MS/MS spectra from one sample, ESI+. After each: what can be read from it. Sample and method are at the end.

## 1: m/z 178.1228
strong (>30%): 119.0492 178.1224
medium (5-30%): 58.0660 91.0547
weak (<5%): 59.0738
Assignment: Ion formula C11H16NO+; adduct and structure open. Class: Benzene and substituted derivatives. Eluted at 383 s.
Chance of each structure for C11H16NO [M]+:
  (3-formylphenyl)methyl-trimethylazanium, C[N+](C)(C)Cc1cccc(C=O)c1, p=0.34
  (2-formylphenyl)methyl-trimethylazanium, C[N+](C)(C)Cc1ccccc1C=O, p=0.27
  trimethyl(phenacyl)azanium, C[N+](C)(C)CC(=O)c1ccccc1, p=0.16
  (4-formylphenyl)methyl-trimethylazanium, C[N+](C)(C)Cc1ccc(C=O)cc1, p=0.04
  not listed, p=0.19
Peaks:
  58.0660 = C3H8N+ loss of C8H8O
  91.0547 = C7H7+ loss of C4H9NO
  119.0492 = C8H7O+ loss of C3H9N
  178.1224 = precursor

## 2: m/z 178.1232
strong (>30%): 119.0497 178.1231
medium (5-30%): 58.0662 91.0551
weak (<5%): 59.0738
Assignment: Ion formula C11H16NO+; adduct and structure open. Class: Benzene and substituted derivatives. Eluted at 346 s.
Chance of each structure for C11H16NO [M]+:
  (3-formylphenyl)methyl-trimethylazanium, C[N+](C)(C)Cc1cccc(C=O)c1, p=0.34
  (2-formylphenyl)methyl-trimethylazanium, C[N+](C)(C)Cc1ccccc1C=O, p=0.27
  trimethyl(phenacyl)azanium, C[N+](C)(C)CC(=O)c1ccccc1, p=0.16
  (4-formylphenyl)methyl-trimethylazanium, C[N+](C)(C)Cc1ccc(C=O)cc1, p=0.04
  not listed, p=0.19
Peaks:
  58.0662 = C3H8N+ loss of C8H8O
  91.0551 = C7H7+ loss of C4H9NO
  119.0497 = C8H7O+ loss of C3H9N
  178.1231 = precursor

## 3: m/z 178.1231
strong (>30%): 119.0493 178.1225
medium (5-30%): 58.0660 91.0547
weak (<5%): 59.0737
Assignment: Ion formula C11H16NO+; adduct and structure open. Class: Benzene and substituted derivatives. Eluted at 385 s.
Chance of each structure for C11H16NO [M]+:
  (3-formylphenyl)methyl-trimethylazanium, C[N+](C)(C)Cc1cccc(C=O)c1, p=0.34
  (2-formylphenyl)methyl-trimethylazanium, C[N+](C)(C)Cc1ccccc1C=O, p=0.27
  trimethyl(phenacyl)azanium, C[N+](C)(C)CC(=O)c1ccccc1, p=0.16
  (4-formylphenyl)methyl-trimethylazanium, C[N+](C)(C)Cc1ccc(C=O)cc1, p=0.04
  not listed, p=0.19
Peaks:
  58.0660 = C3H8N+ loss of C8H8O
  91.0547 = C7H7+ loss of C4H9NO
  119.0493 = C8H7O+ loss of C3H9N
  178.1225 = precursor

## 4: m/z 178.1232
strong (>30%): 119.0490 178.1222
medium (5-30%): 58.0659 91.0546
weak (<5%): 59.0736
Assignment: Ion formula C11H16NO+; adduct and structure open. Class: Benzene and substituted derivatives. Eluted at 349 s.
Chance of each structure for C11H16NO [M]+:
  (3-formylphenyl)methyl-trimethylazanium, C[N+](C)(C)Cc1cccc(C=O)c1, p=0.34
  (2-formylphenyl)methyl-trimethylazanium, C[N+](C)(C)Cc1ccccc1C=O, p=0.27
  trimethyl(phenacyl)azanium, C[N+](C)(C)CC(=O)c1ccccc1, p=0.16
  (4-formylphenyl)methyl-trimethylazanium, C[N+](C)(C)Cc1ccc(C=O)cc1, p=0.04
  not listed, p=0.19
Peaks:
  58.0659 = C3H8N+ loss of C8H8O
  91.0546 = C7H7+ loss of C4H9NO
  119.0490 = C8H7O+ loss of C3H9N
  178.1222 = precursor

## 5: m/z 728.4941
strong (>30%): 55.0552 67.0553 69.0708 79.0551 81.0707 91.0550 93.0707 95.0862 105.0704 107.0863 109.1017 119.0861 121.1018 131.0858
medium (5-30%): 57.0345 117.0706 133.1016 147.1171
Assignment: Best formula C39H66O11 as [M+NH4]+; not identified further. Eluted at 339 s.
Peaks:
  55.0552 = C4H7+
  57.0345 = C3H5O+
  67.0553 = C5H7+
  69.0708 = C5H9+
  79.0551 = C6H7+
  81.0707 = C6H9+
  91.0550 = C7H7+
  93.0707 = C7H9+
  95.0862 = C7H11+
  105.0704 = C8H9+
  107.0863 = C8H11+
  109.1017 = C8H13+
  117.0706 = C9H9+
  119.0861 = C9H11+
  121.1018 = C9H13+
  131.0858 = C10H11+
  133.1016 = C10H13+
  147.1171 = C11H15+

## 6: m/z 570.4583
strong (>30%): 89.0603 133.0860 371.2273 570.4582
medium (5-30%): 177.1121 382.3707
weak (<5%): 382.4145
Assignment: Likely formula C29H60O9 ([M+NH4]+, ion C29H64NO9+). Class: Organooxygen compounds. Eluted at 339 s.
Chance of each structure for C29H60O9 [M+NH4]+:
  CCCCCCCCCCCC(C)OCCOCCOCCOCCOCCOCCOCCOCCO, p=0.26
  CCCCCCCCCCCCCOCCOCCOCCOCCOCCOCCOCCOCCO, p=0.14
  CCCCCCCCCCC(CC)OCCOCCOCCOCCOCCOCCOCCOCCO (in silico), p=0.04
  CCCCCCC(CCCCCC)OCCOCCOCCOCCOCCOCCOCCOCCO (in silico), p=0.03
  not listed, p=0.53
Peaks:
  89.0603 = C4H9O2+
  133.0860 = C6H13O3+
  177.1121 = C8H17O4+
  371.2273 = C16H35O9+ loss of C13H29N
  570.4582 = precursor

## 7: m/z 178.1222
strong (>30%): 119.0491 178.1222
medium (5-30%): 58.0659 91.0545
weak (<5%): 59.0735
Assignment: Ion formula C11H16NO+; adduct and structure open. Class: Benzene and substituted derivatives. Eluted at 373 s.
Chance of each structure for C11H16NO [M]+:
  (3-formylphenyl)methyl-trimethylazanium, C[N+](C)(C)Cc1cccc(C=O)c1, p=0.34
  (2-formylphenyl)methyl-trimethylazanium, C[N+](C)(C)Cc1ccccc1C=O, p=0.27
  trimethyl(phenacyl)azanium, C[N+](C)(C)CC(=O)c1ccccc1, p=0.16
  (4-formylphenyl)methyl-trimethylazanium, C[N+](C)(C)Cc1ccc(C=O)cc1, p=0.04
  not listed, p=0.19
Peaks:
  58.0659 = C3H8N+ loss of C8H8O
  91.0545 = C7H7+ loss of C4H9NO
  119.0491 = C8H7O+ loss of C3H9N
  178.1222 = precursor

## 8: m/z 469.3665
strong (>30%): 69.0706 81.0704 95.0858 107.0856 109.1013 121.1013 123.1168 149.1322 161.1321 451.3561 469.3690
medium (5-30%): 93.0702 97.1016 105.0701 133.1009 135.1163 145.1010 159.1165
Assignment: Likely formula C31H48O3 ([M+H]+, ion C31H49O3+). Eluted at 372 s.
Peaks:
  69.0706 = C5H9+
  81.0704 = C6H9+
  93.0702 = C7H9+
  95.0858 = C7H11+
  97.1016 = C7H13+
  105.0701 = C8H9+
  107.0856 = C8H11+
  109.1013 = C8H13+
  121.1013 = C9H13+
  123.1168 = C9H15+
  133.1009 = C10H13+
  135.1163 = C10H15+
  145.1010 = C11H13+
  149.1322 = C11H17+
  159.1165 = C12H15+
  161.1321 = C12H17+
  451.3561 = C31H47O2+ loss of H2O
  469.3690 = precursor

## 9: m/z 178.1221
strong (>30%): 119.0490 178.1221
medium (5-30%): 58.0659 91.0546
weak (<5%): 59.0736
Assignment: Ion formula C11H16NO+; adduct and structure open. Class: Benzene and substituted derivatives. Eluted at 369 s.
Chance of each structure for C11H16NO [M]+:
  (3-formylphenyl)methyl-trimethylazanium, C[N+](C)(C)Cc1cccc(C=O)c1, p=0.34
  (2-formylphenyl)methyl-trimethylazanium, C[N+](C)(C)Cc1ccccc1C=O, p=0.27
  trimethyl(phenacyl)azanium, C[N+](C)(C)CC(=O)c1ccccc1, p=0.16
  (4-formylphenyl)methyl-trimethylazanium, C[N+](C)(C)Cc1ccc(C=O)cc1, p=0.04
  not listed, p=0.19
Peaks:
  58.0659 = C3H8N+ loss of C8H8O
  91.0546 = C7H7+ loss of C4H9NO
  119.0490 = C8H7O+ loss of C3H9N
  178.1221 = precursor

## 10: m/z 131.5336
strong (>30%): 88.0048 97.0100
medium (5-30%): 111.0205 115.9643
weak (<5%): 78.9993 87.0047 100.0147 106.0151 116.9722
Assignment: Not annotated. Eluted at 387 s.

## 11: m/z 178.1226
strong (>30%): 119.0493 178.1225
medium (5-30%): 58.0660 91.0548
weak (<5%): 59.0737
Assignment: Ion formula C11H16NO+; adduct and structure open. Class: Benzene and substituted derivatives. Eluted at 388 s.
Chance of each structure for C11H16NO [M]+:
  (3-formylphenyl)methyl-trimethylazanium, C[N+](C)(C)Cc1cccc(C=O)c1, p=0.34
  (2-formylphenyl)methyl-trimethylazanium, C[N+](C)(C)Cc1ccccc1C=O, p=0.27
  trimethyl(phenacyl)azanium, C[N+](C)(C)CC(=O)c1ccccc1, p=0.16
  (4-formylphenyl)methyl-trimethylazanium, C[N+](C)(C)Cc1ccc(C=O)cc1, p=0.04
  not listed, p=0.19
Peaks:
  58.0660 = C3H8N+ loss of C8H8O
  91.0548 = C7H7+ loss of C4H9NO
  119.0493 = C8H7O+ loss of C3H9N
  178.1225 = precursor

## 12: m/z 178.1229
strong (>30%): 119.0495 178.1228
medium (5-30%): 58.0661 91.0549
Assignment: Ion formula C11H16NO+; adduct and structure open. Class: Benzene and substituted derivatives. Eluted at 354 s.
Chance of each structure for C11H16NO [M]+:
  (3-formylphenyl)methyl-trimethylazanium, C[N+](C)(C)Cc1cccc(C=O)c1, p=0.34
  (2-formylphenyl)methyl-trimethylazanium, C[N+](C)(C)Cc1ccccc1C=O, p=0.27
  trimethyl(phenacyl)azanium, C[N+](C)(C)CC(=O)c1ccccc1, p=0.16
  (4-formylphenyl)methyl-trimethylazanium, C[N+](C)(C)Cc1ccc(C=O)cc1, p=0.04
  not listed, p=0.19
Peaks:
  58.0661 = C3H8N+ loss of C8H8O
  91.0549 = C7H7+ loss of C4H9NO
  119.0495 = C8H7O+ loss of C3H9N
  178.1228 = precursor

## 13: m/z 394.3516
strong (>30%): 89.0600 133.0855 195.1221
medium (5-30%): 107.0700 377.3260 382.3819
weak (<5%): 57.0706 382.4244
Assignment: Likely formula C21H44O5 ([M+NH4]+, ion C21H48NO5+). Class: Organooxygen compounds. Eluted at 341 s.
Chance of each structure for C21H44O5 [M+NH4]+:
  2-[2-[2-(2-tridecoxyethoxy)ethoxy]ethoxy]ethanol, CCCCCCCCCCCCCOCCOCCOCCOCCO, p=0.09
  2-[2-[2-(2-tridecan-7-yloxyethoxy)ethoxy]ethoxy]ethanol, CCCCCCC(CCCCCC)OCCOCCOCCOCCO, p=0.06
  CCCCCCCCCCCC(C)OCCOCCOCCOCCO (in silico), p=0.04
  not listed, p=0.81
Peaks:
  107.0700 = C4H11O3+
  195.1221 = C8H19O5+ loss of C13H29N
  377.3260 = C21H45O5+ loss of NH3

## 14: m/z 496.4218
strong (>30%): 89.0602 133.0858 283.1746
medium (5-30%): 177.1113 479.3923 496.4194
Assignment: Likely formula C26H54O7 ([M+NH4]+, ion C26H58NO7+). Class: Organooxygen compounds. Eluted at 356 s.
Chance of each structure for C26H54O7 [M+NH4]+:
  3,6,9,12,15,18-Hexaoxadotriacontan-1-ol, CCCCCCCCCCCCCCOCCOCCOCCOCCOCCOCCO, p=0.30
  CCCCCCCCCCCCC(C)OCCOCCOCCOCCOCCOCCO (in silico), p=0.07
  not listed, p=0.63
Peaks:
  283.1746 = C12H27O7+
  479.3923 = C26H55O7+ loss of NH3
  496.4194 = precursor

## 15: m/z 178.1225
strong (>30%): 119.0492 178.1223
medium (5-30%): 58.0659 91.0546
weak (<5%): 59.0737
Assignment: Ion formula C11H16NO+; adduct and structure open. Class: Benzene and substituted derivatives. Eluted at 395 s.
Chance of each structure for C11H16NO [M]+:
  (3-formylphenyl)methyl-trimethylazanium, C[N+](C)(C)Cc1cccc(C=O)c1, p=0.34
  (2-formylphenyl)methyl-trimethylazanium, C[N+](C)(C)Cc1ccccc1C=O, p=0.27
  trimethyl(phenacyl)azanium, C[N+](C)(C)CC(=O)c1ccccc1, p=0.16
  (4-formylphenyl)methyl-trimethylazanium, C[N+](C)(C)Cc1ccc(C=O)cc1, p=0.04
  not listed, p=0.19
Peaks:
  58.0659 = C3H8N+ loss of C8H8O
  91.0546 = C7H7+ loss of C4H9NO
  119.0492 = C8H7O+ loss of C3H9N
  178.1223 = precursor

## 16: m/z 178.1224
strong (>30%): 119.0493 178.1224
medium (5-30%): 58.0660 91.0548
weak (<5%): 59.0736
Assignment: Ion formula C11H16NO+; adduct and structure open. Class: Benzene and substituted derivatives. Eluted at 343 s.
Chance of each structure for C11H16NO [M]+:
  (3-formylphenyl)methyl-trimethylazanium, C[N+](C)(C)Cc1cccc(C=O)c1, p=0.34
  (2-formylphenyl)methyl-trimethylazanium, C[N+](C)(C)Cc1ccccc1C=O, p=0.27
  trimethyl(phenacyl)azanium, C[N+](C)(C)CC(=O)c1ccccc1, p=0.16
  (4-formylphenyl)methyl-trimethylazanium, C[N+](C)(C)Cc1ccc(C=O)cc1, p=0.04
  not listed, p=0.19
Peaks:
  58.0660 = C3H8N+ loss of C8H8O
  91.0548 = C7H7+ loss of C4H9NO
  119.0493 = C8H7O+ loss of C3H9N
  178.1224 = precursor

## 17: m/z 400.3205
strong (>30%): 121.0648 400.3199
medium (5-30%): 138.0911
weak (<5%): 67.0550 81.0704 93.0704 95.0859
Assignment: Lipid FA 18:2 amide of tyramine (C26H41NO2, [M+H]+), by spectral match. Could also be *NCc1cccc(OC)c1 with * = one 18:2 acyl chain. (N-acyl amide). Eluted at 342 s.
Peaks:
  81.0704 = C6H9+
  93.0704 = C7H9+
  95.0859 = C7H11+
  121.0648 = C8H9O+
  138.0911 = C8H12NO+
  400.3199 = precursor

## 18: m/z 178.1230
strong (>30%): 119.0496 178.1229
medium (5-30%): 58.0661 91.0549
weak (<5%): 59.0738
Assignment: Ion formula C11H16NO+; adduct and structure open. Class: Benzene and substituted derivatives. Eluted at 340 s.
Chance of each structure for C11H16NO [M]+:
  (3-formylphenyl)methyl-trimethylazanium, C[N+](C)(C)Cc1cccc(C=O)c1, p=0.34
  (2-formylphenyl)methyl-trimethylazanium, C[N+](C)(C)Cc1ccccc1C=O, p=0.27
  trimethyl(phenacyl)azanium, C[N+](C)(C)CC(=O)c1ccccc1, p=0.16
  (4-formylphenyl)methyl-trimethylazanium, C[N+](C)(C)Cc1ccc(C=O)cc1, p=0.04
  not listed, p=0.19
Peaks:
  58.0661 = C3H8N+ loss of C8H8O
  91.0549 = C7H7+ loss of C4H9NO
  119.0496 = C8H7O+ loss of C3H9N
  178.1229 = precursor

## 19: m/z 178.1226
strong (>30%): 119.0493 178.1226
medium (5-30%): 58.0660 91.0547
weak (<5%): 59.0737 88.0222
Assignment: Ion formula C11H16NO+; adduct and structure open. Class: Benzene and substituted derivatives. Eluted at 393 s.
Chance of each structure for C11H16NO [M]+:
  (3-formylphenyl)methyl-trimethylazanium, C[N+](C)(C)Cc1cccc(C=O)c1, p=0.34
  (2-formylphenyl)methyl-trimethylazanium, C[N+](C)(C)Cc1ccccc1C=O, p=0.27
  trimethyl(phenacyl)azanium, C[N+](C)(C)CC(=O)c1ccccc1, p=0.16
  (4-formylphenyl)methyl-trimethylazanium, C[N+](C)(C)Cc1ccc(C=O)cc1, p=0.04
  not listed, p=0.19
Peaks:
  58.0660 = C3H8N+ loss of C8H8O
  91.0547 = C7H7+ loss of C4H9NO
  119.0493 = C8H7O+ loss of C3H9N
  178.1226 = precursor

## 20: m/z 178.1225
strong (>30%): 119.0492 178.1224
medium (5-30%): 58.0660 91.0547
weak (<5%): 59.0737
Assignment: Ion formula C11H16NO+; adduct and structure open. Class: Benzene and substituted derivatives. Eluted at 381 s.
Chance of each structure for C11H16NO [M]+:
  (3-formylphenyl)methyl-trimethylazanium, C[N+](C)(C)Cc1cccc(C=O)c1, p=0.34
  (2-formylphenyl)methyl-trimethylazanium, C[N+](C)(C)Cc1ccccc1C=O, p=0.27
  trimethyl(phenacyl)azanium, C[N+](C)(C)CC(=O)c1ccccc1, p=0.16
  (4-formylphenyl)methyl-trimethylazanium, C[N+](C)(C)Cc1ccc(C=O)cc1, p=0.04
  not listed, p=0.19
Peaks:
  58.0660 = C3H8N+ loss of C8H8O
  91.0547 = C7H7+ loss of C4H9NO
  119.0492 = C8H7O+ loss of C3H9N
  178.1224 = precursor

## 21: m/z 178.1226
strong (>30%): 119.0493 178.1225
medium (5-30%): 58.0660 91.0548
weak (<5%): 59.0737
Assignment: Ion formula C11H16NO+; adduct and structure open. Class: Benzene and substituted derivatives. Eluted at 390 s.
Chance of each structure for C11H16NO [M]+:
  (3-formylphenyl)methyl-trimethylazanium, C[N+](C)(C)Cc1cccc(C=O)c1, p=0.34
  (2-formylphenyl)methyl-trimethylazanium, C[N+](C)(C)Cc1ccccc1C=O, p=0.27
  trimethyl(phenacyl)azanium, C[N+](C)(C)CC(=O)c1ccccc1, p=0.16
  (4-formylphenyl)methyl-trimethylazanium, C[N+](C)(C)Cc1ccc(C=O)cc1, p=0.04
  not listed, p=0.19
Peaks:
  58.0660 = C3H8N+ loss of C8H8O
  91.0548 = C7H7+ loss of C4H9NO
  119.0493 = C8H7O+ loss of C3H9N
  178.1225 = precursor

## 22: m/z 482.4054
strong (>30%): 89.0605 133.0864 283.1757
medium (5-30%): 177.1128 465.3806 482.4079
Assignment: Likely formula C25H52O7 ([M+NH4]+, ion C25H56NO7+). Class: Organooxygen compounds. Eluted at 339 s.
Chance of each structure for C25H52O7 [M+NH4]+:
  CCCCCCCCCCCCCOCCOCCOCCOCCOCCOCCO, p=0.28
  CCCCCCCCCCCC(C)OCCOCCOCCOCCOCCOCCO (in silico), p=0.06
  not listed, p=0.66
Peaks:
  283.1757 = C12H27O7+ loss of C13H29N
  465.3806 = C25H53O7+ loss of NH3
  482.4079 = precursor

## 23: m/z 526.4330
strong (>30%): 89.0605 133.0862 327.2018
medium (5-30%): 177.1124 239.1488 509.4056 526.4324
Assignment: Likely formula C27H56O8 ([M+NH4]+, ion C27H60NO8+). Class: Organooxygen compounds. Eluted at 340 s.
Chance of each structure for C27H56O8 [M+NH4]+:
  CCCCCCCCCCCCCOCCOCCOCCOCCOCCOCCOCCO, p=0.19
  CCCCCCCCCCCC(C)OCCOCCOCCOCCOCCOCCOCCO (in silico), p=0.10
  not listed, p=0.71
Peaks:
  239.1488 = C10H23O6+
  327.2018 = C14H31O8+ loss of C13H29N
  509.4056 = C27H57O8+ loss of NH3
  526.4324 = precursor

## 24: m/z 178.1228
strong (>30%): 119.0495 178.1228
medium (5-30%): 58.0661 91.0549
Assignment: Ion formula C11H16NO+; adduct and structure open. Class: Benzene and substituted derivatives. Eluted at 365 s.
Chance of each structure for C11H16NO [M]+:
  (3-formylphenyl)methyl-trimethylazanium, C[N+](C)(C)Cc1cccc(C=O)c1, p=0.34
  (2-formylphenyl)methyl-trimethylazanium, C[N+](C)(C)Cc1ccccc1C=O, p=0.27
  trimethyl(phenacyl)azanium, C[N+](C)(C)CC(=O)c1ccccc1, p=0.16
  (4-formylphenyl)methyl-trimethylazanium, C[N+](C)(C)Cc1ccc(C=O)cc1, p=0.04
  not listed, p=0.19
Peaks:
  58.0661 = C3H8N+ loss of C8H8O
  91.0549 = C7H7+ loss of C4H9NO
  119.0495 = C8H7O+ loss of C3H9N
  178.1228 = precursor

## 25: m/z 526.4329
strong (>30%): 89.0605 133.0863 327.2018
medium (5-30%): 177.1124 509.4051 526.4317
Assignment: Likely formula C27H56O8 ([M+NH4]+, ion C27H60NO8+). Class: Organooxygen compounds. Eluted at 338 s.
Chance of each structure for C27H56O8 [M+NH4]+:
  CCCCCCCCCCCCCOCCOCCOCCOCCOCCOCCOCCO, p=0.19
  CCCCCCCCCCCC(C)OCCOCCOCCOCCOCCOCCOCCO (in silico), p=0.10
  not listed, p=0.71
Peaks:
  327.2018 = C14H31O8+ loss of C13H29N
  509.4051 = C27H57O8+ loss of NH3
  526.4317 = precursor

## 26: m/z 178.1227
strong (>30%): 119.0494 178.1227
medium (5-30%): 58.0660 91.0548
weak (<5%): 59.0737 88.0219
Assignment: Ion formula C11H16NO+; adduct and structure open. Class: Benzene and substituted derivatives. Eluted at 378 s.
Chance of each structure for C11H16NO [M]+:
  (3-formylphenyl)methyl-trimethylazanium, C[N+](C)(C)Cc1cccc(C=O)c1, p=0.34
  (2-formylphenyl)methyl-trimethylazanium, C[N+](C)(C)Cc1ccccc1C=O, p=0.27
  trimethyl(phenacyl)azanium, C[N+](C)(C)CC(=O)c1ccccc1, p=0.16
  (4-formylphenyl)methyl-trimethylazanium, C[N+](C)(C)Cc1ccc(C=O)cc1, p=0.04
  not listed, p=0.19
Peaks:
  58.0660 = C3H8N+ loss of C8H8O
  91.0548 = C7H7+ loss of C4H9NO
  119.0494 = C8H7O+ loss of C3H9N
  178.1227 = precursor

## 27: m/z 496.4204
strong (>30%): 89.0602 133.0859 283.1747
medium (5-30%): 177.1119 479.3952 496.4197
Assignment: Likely formula C26H54O7 ([M+NH4]+, ion C26H58NO7+). Class: Organooxygen compounds. Eluted at 358 s.
Chance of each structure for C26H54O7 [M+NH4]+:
  3,6,9,12,15,18-Hexaoxadotriacontan-1-ol, CCCCCCCCCCCCCCOCCOCCOCCOCCOCCOCCO, p=0.30
  CCCCCCCCCCCCC(C)OCCOCCOCCOCCOCCOCCO (in silico), p=0.07
  not listed, p=0.63
Peaks:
  283.1747 = C12H27O7+
  479.3952 = C26H55O7+ loss of NH3
  496.4197 = precursor

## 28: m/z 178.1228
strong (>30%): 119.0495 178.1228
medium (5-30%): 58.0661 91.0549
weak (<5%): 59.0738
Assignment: Ion formula C11H16NO+; adduct and structure open. Class: Benzene and substituted derivatives. Eluted at 362 s.
Chance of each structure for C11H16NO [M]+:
  (3-formylphenyl)methyl-trimethylazanium, C[N+](C)(C)Cc1cccc(C=O)c1, p=0.34
  (2-formylphenyl)methyl-trimethylazanium, C[N+](C)(C)Cc1ccccc1C=O, p=0.27
  trimethyl(phenacyl)azanium, C[N+](C)(C)CC(=O)c1ccccc1, p=0.16
  (4-formylphenyl)methyl-trimethylazanium, C[N+](C)(C)Cc1ccc(C=O)cc1, p=0.04
  not listed, p=0.19
Peaks:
  58.0661 = C3H8N+ loss of C8H8O
  91.0549 = C7H7+ loss of C4H9NO
  119.0495 = C8H7O+ loss of C3H9N
  178.1228 = precursor

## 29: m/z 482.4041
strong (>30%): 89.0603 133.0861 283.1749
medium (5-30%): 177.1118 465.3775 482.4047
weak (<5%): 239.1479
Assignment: Likely formula C25H52O7 ([M+NH4]+, ion C25H56NO7+). Class: Organooxygen compounds. Eluted at 341 s.
Chance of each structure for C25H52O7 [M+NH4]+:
  CCCCCCCCCCCCCOCCOCCOCCOCCOCCOCCO, p=0.28
  CCCCCCCCCCCC(C)OCCOCCOCCOCCOCCOCCO (in silico), p=0.06
  not listed, p=0.66
Peaks:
  283.1749 = C12H27O7+ loss of C13H29N
  465.3775 = C25H53O7+ loss of NH3
  482.4047 = precursor

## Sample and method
Source: Persicaria chinensis
Acquired on: Q Exactive
Preparation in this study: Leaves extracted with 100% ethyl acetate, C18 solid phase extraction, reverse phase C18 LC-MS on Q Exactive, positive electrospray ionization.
Sample: method: Q Exactive, reverse phase C18, ESI positive; material: leaves; extract: ethyl acetate (100%)
Dataset: sdiv ecometabolomics toydataset
